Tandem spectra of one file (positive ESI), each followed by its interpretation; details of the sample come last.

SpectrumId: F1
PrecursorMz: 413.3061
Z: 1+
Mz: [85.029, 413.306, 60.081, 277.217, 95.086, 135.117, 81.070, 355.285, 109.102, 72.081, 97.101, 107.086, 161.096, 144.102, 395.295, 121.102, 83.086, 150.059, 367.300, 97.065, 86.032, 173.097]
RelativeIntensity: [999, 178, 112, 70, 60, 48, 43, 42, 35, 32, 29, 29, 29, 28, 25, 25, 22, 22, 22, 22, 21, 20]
label: ["C4H5O2+", "precursor", null, "C18H29O2+", "C7H11+", "C10H15+", "C6H9+", null, null, null, null, null, null, null, null, null, null, null, null, null, null, null]
Call: Composition C27H41O3+; not identified further. RT 333 s.

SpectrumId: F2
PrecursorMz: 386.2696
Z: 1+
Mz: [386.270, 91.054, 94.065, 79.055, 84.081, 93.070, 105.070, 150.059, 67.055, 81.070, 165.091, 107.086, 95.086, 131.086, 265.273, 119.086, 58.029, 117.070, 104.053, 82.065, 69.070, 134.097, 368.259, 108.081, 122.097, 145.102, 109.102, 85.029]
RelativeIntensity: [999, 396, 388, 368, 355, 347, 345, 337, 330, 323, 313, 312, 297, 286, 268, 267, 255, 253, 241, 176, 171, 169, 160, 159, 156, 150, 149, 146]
label: ["precursor", "C7H7+", "C6H8N+", "C6H7+", "C5H10N+", "C7H9+", "C8H9+", null, "C5H7+", "C6H9+", "C10H13O2+", "C8H11+", "C7H11+", "C10H11+", null, "C9H11+", "C2H4NO+", "C9H9+", null, "C5H8N+", "C5H9+", "C9H12N+", "C24H34NO2+ (H2O lost)", "C7H10N+", "C8H12N+", "C11H13+", "C8H13+", "C4H5O2+"]
Call: Composition C24H36NO3+; not identified further. RT 336 s.

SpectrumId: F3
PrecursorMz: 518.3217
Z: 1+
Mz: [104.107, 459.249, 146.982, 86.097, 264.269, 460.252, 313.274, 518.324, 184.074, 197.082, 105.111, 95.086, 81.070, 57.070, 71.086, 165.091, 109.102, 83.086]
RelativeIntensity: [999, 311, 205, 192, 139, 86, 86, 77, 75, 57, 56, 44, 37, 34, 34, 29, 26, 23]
label: ["C5H14NO+", "C21H41NaO7P+ (C3H9N lost)", "C2H5NaO4P+", "C5H12N+", null, null, "C19H37O3+", "precursor", null, null, null, "C7H11+", "C6H9+", "C4H9+", "C5H11+", null, "C8H13+", "C6H11+"]
Call: C24H50NO7P, seen as [M+Na]+: LPC 16:0. Class: lysophosphatidylcholine. RT 335 s.

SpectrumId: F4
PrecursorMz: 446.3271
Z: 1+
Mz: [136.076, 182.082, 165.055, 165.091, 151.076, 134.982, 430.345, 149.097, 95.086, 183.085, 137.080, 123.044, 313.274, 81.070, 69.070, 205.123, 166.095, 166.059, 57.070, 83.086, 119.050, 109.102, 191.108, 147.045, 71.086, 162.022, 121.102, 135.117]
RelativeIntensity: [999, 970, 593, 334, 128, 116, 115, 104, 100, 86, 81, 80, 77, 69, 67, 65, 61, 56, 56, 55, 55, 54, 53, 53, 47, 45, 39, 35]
label: ["C8H10NO+", "C9H12NO3+", "C9H9O3+", "C10H13O2+", "C9H11O2+", null, null, "C10H13O+", "C7H11+", null, null, "C7H7O2+", "C19H37O3+", "C6H9+", "C5H9+", "C13H17O2+", null, null, "C4H9+", "C6H11+", "C8H7O+", "C8H13+", "C12H15O2+", "C9H7O2+", "C5H11+", null, null, null]
Call: Composition C27H44NO4+; not identified further. Class: Carboxylic acids and derivatives. RT 333 s.

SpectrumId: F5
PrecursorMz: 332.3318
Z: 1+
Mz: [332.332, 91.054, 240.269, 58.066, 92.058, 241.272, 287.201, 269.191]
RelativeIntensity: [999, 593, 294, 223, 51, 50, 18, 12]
label: ["precursor", "C7H7+", "C16H34N+ (C7H8 lost)", "C3H8N+", null, null, null, null]
Call: Composition C23H42N+; not identified further. Class: Benzene and substituted derivatives. RT 334 s.

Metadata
Organism: Mus musculus
MS platform: Q-Exactive
Run details: material: feces
Dataset: assorted dataset
MassIVE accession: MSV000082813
